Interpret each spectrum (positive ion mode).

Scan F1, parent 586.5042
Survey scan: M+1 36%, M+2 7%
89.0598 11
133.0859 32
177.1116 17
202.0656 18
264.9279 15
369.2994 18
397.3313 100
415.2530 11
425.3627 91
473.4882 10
Fragment formulas: 425.3627 C26H49O4+, 397.3313 C24H45O4+, 369.2994 C22H41O4+. Best ion formula, uncertain: C34H68NO6+. RT = 11.4 min Energy setting: 23.

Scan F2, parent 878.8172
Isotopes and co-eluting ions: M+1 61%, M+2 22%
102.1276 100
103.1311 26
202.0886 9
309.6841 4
Ion formula C55H108NO6+; adduct and structure open. Estimated probability 0.96. RT = 11.4 min Energy setting: 23.

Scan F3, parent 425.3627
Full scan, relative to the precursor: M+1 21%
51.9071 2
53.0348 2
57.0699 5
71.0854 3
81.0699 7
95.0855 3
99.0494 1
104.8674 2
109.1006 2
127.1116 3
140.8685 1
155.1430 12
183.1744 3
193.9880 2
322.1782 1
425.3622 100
Fragments: 183.1744 C12H23O+, 155.1430 C10H19O+, 81.0699 C6H9+, 57.0699 C4H9+. Ion formula C26H49O4+; adduct and structure open. Possibly formed in the source. Estimated probability 1.00. RT = 11.5 min Energy setting: 23.

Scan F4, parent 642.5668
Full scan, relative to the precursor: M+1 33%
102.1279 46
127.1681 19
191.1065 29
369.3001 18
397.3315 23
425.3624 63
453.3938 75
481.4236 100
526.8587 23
Main product ions: 481.4236 C30H57O4+, 453.3938 C28H53O4+, 425.3624 C26H49O4+, 397.3315 C24H45O4+, 369.3001 C22H41O4+, 191.1065 C12H15O2+. Ion formula C38H76NO6+; adduct and structure open. Likely class: Glycerolipids. Estimated probability 1.00. RT = 11.3 min Energy setting: 23.

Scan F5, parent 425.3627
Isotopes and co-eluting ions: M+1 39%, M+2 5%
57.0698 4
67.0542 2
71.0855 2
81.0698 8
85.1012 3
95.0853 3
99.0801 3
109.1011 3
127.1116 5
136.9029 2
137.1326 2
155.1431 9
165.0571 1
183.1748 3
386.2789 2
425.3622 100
Peaks explained: 155.1431 C10H19O+, 127.1116 C8H15O+, 95.0853 C7H11+, 85.1012 C6H13+, 81.0698 C6H9+, 57.0698 C4H9+. Ion formula C26H49O4+; adduct and structure open. Estimated probability 1.00. RT = 11.3 min Energy setting: 23.

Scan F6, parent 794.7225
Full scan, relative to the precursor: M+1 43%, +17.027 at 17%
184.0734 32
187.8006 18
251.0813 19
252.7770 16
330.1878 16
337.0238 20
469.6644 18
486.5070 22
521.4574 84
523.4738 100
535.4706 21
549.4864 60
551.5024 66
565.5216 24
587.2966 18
Main product ions: 551.5024 C35H67O4+, 549.4864 C35H65O4+, 535.4706 C34H63O4+, 521.4574 C33H61O4+. triacylglycerol; TG 46:1; C49H92O6; [M+NH4]+. RT = 11.5 min Energy setting: 23.

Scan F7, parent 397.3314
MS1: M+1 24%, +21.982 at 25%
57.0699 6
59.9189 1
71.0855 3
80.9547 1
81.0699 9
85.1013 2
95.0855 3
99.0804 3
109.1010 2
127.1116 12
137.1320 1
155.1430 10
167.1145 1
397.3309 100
Fragments: 155.1430 C10H19O+, 127.1116 C8H15O+, 81.0699 C6H9+, 57.0699 C4H9+. Ion formula C24H45O4+; adduct and structure open. Possibly formed in the source. Estimated probability 0.99. RT = 11.5 min Energy setting: 23.

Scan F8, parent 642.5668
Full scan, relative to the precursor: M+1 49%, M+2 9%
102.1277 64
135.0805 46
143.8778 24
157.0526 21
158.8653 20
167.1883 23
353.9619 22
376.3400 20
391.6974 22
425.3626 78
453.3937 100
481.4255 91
Assigned ions: 481.4255 C30H57O4+, 453.3937 C28H53O4+, 425.3626 C26H49O4+. Ion formula C38H76NO6+; adduct and structure open. Likely class: Glycerolipids. Estimated probability 1.00. RT = 11.5 min Energy setting: 23.

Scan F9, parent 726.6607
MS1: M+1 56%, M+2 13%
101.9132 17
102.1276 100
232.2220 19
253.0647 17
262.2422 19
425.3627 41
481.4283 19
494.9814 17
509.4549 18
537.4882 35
Fragments: 537.4882 C34H65O4+, 509.4549 C32H61O4+, 425.3627 C26H49O4+. Ion formula C44H88NO6+; adduct and structure open. Likely class: Glycerolipids. Estimated probability 0.99. RT = 11.4 min Energy setting: 23.

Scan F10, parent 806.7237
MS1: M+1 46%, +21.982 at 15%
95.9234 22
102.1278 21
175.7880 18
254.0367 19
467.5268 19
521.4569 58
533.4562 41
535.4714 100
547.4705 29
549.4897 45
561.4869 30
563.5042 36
Fragments: 563.5042 C36H67O4+, 561.4869 C36H65O4+, 547.4705 C35H63O4+, 535.4714 C34H63O4+, 533.4562 C34H61O4+, 521.4569 C33H61O4+. Ion formula C50H96NO6+; adduct and structure open. Likely class: Glycerolipids. Estimated probability 1.00. RT = 11.4 min Energy setting: 23.

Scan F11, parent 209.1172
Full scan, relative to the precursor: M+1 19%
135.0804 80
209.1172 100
Ion formula C12H17O3+; adduct and structure open. Estimated probability 0.98. RT = 11.5 min Energy setting: 23.

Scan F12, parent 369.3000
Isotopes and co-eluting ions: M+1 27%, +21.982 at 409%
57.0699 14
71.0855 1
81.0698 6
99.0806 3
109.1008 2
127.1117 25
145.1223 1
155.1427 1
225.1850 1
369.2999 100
Peaks explained: 127.1117 C8H15O+, 81.0698 C6H9+, 57.0699 C4H9+. Ion formula C22H41O4+; adduct and structure open. Likely class: Fatty Acyls. Possibly formed in the source. Estimated probability 1.00. RT = 11.5 min Energy setting: 23.

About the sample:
Source: Homo sapiens
MS platform: Thermo Orbitrap Exploris 240
Study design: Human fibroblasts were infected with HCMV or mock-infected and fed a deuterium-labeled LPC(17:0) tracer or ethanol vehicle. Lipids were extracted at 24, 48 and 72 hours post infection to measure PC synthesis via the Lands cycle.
Strain: HFF-hTERT fibroblasts
Time: 48 hours post infection
Treatment: HCMV infection (TB40/E-GFP)
Material: cultured fibroblast cells
Sample: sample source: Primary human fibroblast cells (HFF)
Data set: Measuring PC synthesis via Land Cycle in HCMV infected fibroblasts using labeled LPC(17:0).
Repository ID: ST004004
